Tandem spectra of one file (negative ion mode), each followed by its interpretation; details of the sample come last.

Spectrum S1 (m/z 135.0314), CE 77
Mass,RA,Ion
65.015,10.8,C3HN2- (loss of C2H2N2O)
66.010,4.7,
92.026,45.7,C4H2N3- (loss of HNCO)
99.926,5.8,
135.032,100.0,precursor
Call: Ion formula C5H3N4O-; adduct and structure open. Likely class: Imidazopyrimidines. Confidence 1.00. Elutes at 2.9 min.

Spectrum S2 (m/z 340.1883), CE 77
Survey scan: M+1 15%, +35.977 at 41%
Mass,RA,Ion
116.072,100.0,C5H10NO2-
223.108,47.4,
296.197,30.6,C15H26N3O3- (loss of CO2)
340.186,38.9,precursor
Call: Ion formula C16H26N3O5-; adduct and structure open. Confidence 0.98. Elutes at 2.9 min.

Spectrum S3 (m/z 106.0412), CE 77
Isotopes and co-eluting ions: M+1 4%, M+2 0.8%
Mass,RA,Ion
41.015,24.1,
64.019,4.4,C4H2N- (loss of CH2N2)
65.015,6.4,C3HN2- (loss of C2H3N)
69.923,1.0,
106.041,100.0,precursor
Call: Ion C5H4N3-, likely [M-H]- of C5H5N3; structure open. Confidence 0.90. Elutes at 2.9 min.
Structure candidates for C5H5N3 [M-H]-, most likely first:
- 5-ethynyl-1H-imidazol-2-amine, C#Cc1cnc(N)[nH]1 11%
- CC(CC#N)=NC#N (in silico) 4%
- not listed 85%

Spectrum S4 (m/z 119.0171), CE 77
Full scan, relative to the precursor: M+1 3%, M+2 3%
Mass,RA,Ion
55.966,5.4,
59.967,8.3,
60.975,15.8,CHOS- (loss of C3H6O)
76.970,66.2,CHO2S- (loss of C3H6)
101.007,8.4,C4H5OS- (loss of H2O)
119.017,100.0,precursor
Call: Best ion formula, uncertain: C4H7O2S-. Likely class: Sulfonyls. Confidence 0.51. Elutes at 3.0 min.

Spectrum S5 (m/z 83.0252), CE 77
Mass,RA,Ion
40.007,9.2,
41.015,31.6,
41.999,10.6,CNO- (loss of C2H3N)
68.002,12.3,C2N2O-•
83.025,100.0,precursor
Call: Ion C3H3N2O-, likely [M-H]- of C3H4N2O; structure open. Confidence 0.97. Elutes at 2.9 min.
Structure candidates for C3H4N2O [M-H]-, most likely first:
- N-cyanoacetamide, CC(=O)NC#N 43%
- not listed 57%

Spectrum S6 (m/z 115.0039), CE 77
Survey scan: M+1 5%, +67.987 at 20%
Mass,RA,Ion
71.014,100.0,C3H3O2- (loss of CO2)
71.051,14.5,
Call: Ion C4H3O4-, likely [M-H]- of C4H4O4; structure open. Confidence 0.99. Elutes at 2.8 min.
Structure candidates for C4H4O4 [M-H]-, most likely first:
- Fumaric acid, O=C(O)C=CC(=O)O 41%
- not listed 59%

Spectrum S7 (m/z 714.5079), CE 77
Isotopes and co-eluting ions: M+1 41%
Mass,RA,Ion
78.959,14.5,O3P-
140.012,5.5,C2H7NO4P-
253.217,100.0,C16H29O2-
281.249,47.3,C18H33O2-
Call: PE 16:1_18:1, C39H74NO8P, [M-H]-; phosphatidylethanolamine by its class-specific fragments. Chain lengths come from the fragments; sn-positions and double-bond positions are open. Elutes at 2.9 min.

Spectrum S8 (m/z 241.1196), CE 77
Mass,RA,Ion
59.014,23.5,C2H3O2-
82.030,26.0,C4H4NO-
140.108,21.3,C8H14NO-
197.130,100.0,C10H17N2O2- (loss of CO2)
241.120,64.4,precursor
Call: Ion C11H17N2O4-, likely [M-H]- of C11H18N2O4; structure open. Confidence 0.91. Elutes at 2.9 min.
Structure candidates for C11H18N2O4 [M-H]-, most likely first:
- Pyroglutamylleucine, CC(C)CC(NC(=O)C1CCC(=O)N1)C(=O)O 37%
- PyroglutamylIsoleucine, CCC(C)C(NC(=O)C1CCC(=O)N1)C(=O)O 4%
- 2-(2,5-dioxo-4,4-dipropylimidazolidin-1-yl)acetic acid, CCCC1(CCC)NC(=O)N(CC(=O)O)C1=O 3%
- not listed 56%

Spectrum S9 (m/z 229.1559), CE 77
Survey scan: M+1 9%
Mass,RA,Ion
116.071,42.7,C5H10NO2-
130.088,24.3,C6H12NO2- (loss of C5H9NO)
185.166,64.6,C10H21N2O- (loss of CO2)
229.156,100.0,precursor
Call: Ion C11H21N2O3-, likely [M-H]- of C11H22N2O3; structure open. Likely class: Carboxylic acids and derivatives. Confidence 1.00. Elutes at 3.0 min.
Structure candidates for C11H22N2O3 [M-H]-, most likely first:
- Valylleucine, CC(C)CC(NC(=O)C(N)C(C)C)C(=O)O 24%
- ValylIsoleucine, CCC(C)C(NC(=O)C(N)C(C)C)C(=O)O 15%
- Leucylvaline, CC(C)CC(N)C(=O)NC(C(=O)O)C(C)C 3%
- not listed 58%

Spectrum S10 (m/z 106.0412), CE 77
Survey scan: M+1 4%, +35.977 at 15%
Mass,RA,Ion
40.993,4.1,
41.015,62.6,
64.019,7.3,C4H2N- (loss of CH2N2)
65.015,10.6,C3HN2- (loss of C2H3N)
72.894,4.6,
106.041,100.0,precursor
Call: Ion formula C5H4N3-; adduct and structure open. Confidence 1.00. Elutes at 3.0 min.

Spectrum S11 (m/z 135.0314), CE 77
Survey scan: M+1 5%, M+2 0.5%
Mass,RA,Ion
65.015,9.4,C3HN2- (loss of C2H2N2O)
66.010,5.0,
92.026,45.2,C4H2N3- (loss of HNCO)
135.032,100.0,precursor
Call: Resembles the [M-H]- spectrum of 6-Mercaptopurine (Sc1ncnc2nc[nH]c12, m/z 151.0084); the precursor differs by +O -S. (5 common, 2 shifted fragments) That gives C5H4N4O ([M-H]-). The scaffold is a hypothesis. Elutes at 2.9 min.

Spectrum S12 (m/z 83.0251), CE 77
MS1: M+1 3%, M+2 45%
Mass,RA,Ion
40.007,6.6,
40.019,5.3,C2H2N- (loss of HNCO)
41.015,29.2,
41.999,6.6,CNO- (loss of C2H3N)
68.002,5.1,C2N2O-•
83.025,100.0,precursor
Call: Ion formula C3H3N2O-; adduct and structure open. Confidence 1.00. Elutes at 3.1 min.

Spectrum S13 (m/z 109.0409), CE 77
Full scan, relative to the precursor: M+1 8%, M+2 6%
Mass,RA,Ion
41.999,40.3,CNO- (loss of C4H5N)
57.047,29.4,
67.030,100.0,C3H3N2- (loss of C2H2O)
82.030,38.7,C4H4NO- (loss of HCN)
109.041,95.9,precursor
Call: Ion C5H5N2O-, likely [M-H]- of C5H6N2O; structure open. Confidence 0.98. Elutes at 3.0 min.
Structure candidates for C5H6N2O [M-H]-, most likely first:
- N-(1-cyanoethenyl)acetamide, C=C(C#N)NC(C)=O 9%
- 1-(1H-pyrazol-4-yl)ethanone, CC(=O)c1cn[nH]c1 9%
- not listed 82%

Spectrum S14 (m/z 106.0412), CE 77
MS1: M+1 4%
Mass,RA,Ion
41.015,65.1,
64.019,11.4,C4H2N- (loss of CH2N2)
65.015,12.8,C3HN2- (loss of C2H3N)
106.041,100.0,precursor
Call: Ion C5H4N3-, likely [M-H]- of C5H5N3; structure open. Confidence 0.90. Elutes at 3.0 min.
Structure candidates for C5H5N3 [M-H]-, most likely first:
- 5-ethynyl-1H-imidazol-2-amine, C#Cc1cnc(N)[nH]1 11%
- CC(CC#N)=NC#N (in silico) 4%
- not listed 85%

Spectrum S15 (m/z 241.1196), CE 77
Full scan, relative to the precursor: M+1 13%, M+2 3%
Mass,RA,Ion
82.030,39.6,C4H4NO-
159.862,27.9,
185.854,27.7,
197.130,100.0,C10H17N2O2- (loss of CO2)
Call: Ion C11H17N2O4-, likely [M-H]- of C11H18N2O4; structure open. Confidence 0.91. Elutes at 3.0 min.
Structure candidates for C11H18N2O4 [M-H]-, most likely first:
- Pyroglutamylleucine, CC(C)CC(NC(=O)C1CCC(=O)N1)C(=O)O 37%
- PyroglutamylIsoleucine, CCC(C)C(NC(=O)C1CCC(=O)N1)C(=O)O 5%
- CC(C)CC1NC(=O)C(CCC(=O)O)NC1=O 4%
- not listed 54%

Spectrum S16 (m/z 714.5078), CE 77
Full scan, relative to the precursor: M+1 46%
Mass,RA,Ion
78.959,17.0,O3P-
140.012,4.7,C2H7NO4P-
253.217,100.0,C16H29O2-
281.249,44.7,C18H33O2-
Call: Fragments are those of a phosphatidylethanolamine. Mass fits PE 16:1_18:1, C39H74NO8P, as [M-H]-. Elutes at 2.9 min.

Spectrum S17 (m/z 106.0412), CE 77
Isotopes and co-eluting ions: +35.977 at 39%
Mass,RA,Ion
41.015,42.0,
64.019,5.6,C4H2N- (loss of CH2N2)
65.015,6.4,C3HN2- (loss of C2H3N)
106.041,100.0,precursor
Call: Ion C5H4N3-, likely [M-H]- of C5H5N3; structure open. Confidence 0.90. Elutes at 2.8 min.
Structure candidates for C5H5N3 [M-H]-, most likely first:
- 5-ethynyl-1H-imidazol-2-amine, C#Cc1cnc(N)[nH]1 11%
- CC(CC#N)=NC#N (in silico) 4%
- not listed 85%

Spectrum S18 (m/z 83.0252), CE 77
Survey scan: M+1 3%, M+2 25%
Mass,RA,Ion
40.019,11.3,C2H2N- (loss of HNCO)
41.015,46.9,
41.999,10.3,CNO- (loss of C2H3N)
50.931,7.8,
67.049,7.8,
83.025,100.0,precursor
Call: Ion formula C3H3N2O-; adduct and structure open. Confidence 1.00. Elutes at 2.9 min.

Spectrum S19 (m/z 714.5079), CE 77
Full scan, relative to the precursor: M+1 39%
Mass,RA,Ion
78.959,14.7,O3P-
140.012,4.3,C2H7NO4P-
196.039,4.4,C5H11NO5P-
253.218,100.0,C16H29O2-
281.249,43.1,C18H33O2-
Call: Level 3: PE 16:1_18:1 | C39H74NO8P | [M-H]-. Double-bond positions are not determined. Elutes at 3.0 min.

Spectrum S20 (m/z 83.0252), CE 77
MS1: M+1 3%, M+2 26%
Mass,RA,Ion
41.015,35.5,
41.999,8.2,CNO- (loss of C2H3N)
74.900,8.5,
83.025,100.0,precursor
Call: Ion formula C3H3N2O-; adduct and structure open. Confidence 1.00. Elutes at 3.0 min.
Structure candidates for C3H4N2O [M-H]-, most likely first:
- 1,3-Dihydroimidazol-2-one, O=c1[nH]cc[nH]1 28%
- 4H-1,3-oxazol-5-imine, N=C1CN=CO1 5%
- Cyanoacetamide, N#CCC(N)=O 5%
- not listed 62%

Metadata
Species: Escherichia coli
Instrument: Thermo Orbitrap Exploris 240
Material: bacterial cell pellet
Time: 2 h
Dose: 4x MIC
Strain: clinical isolate
Dataset: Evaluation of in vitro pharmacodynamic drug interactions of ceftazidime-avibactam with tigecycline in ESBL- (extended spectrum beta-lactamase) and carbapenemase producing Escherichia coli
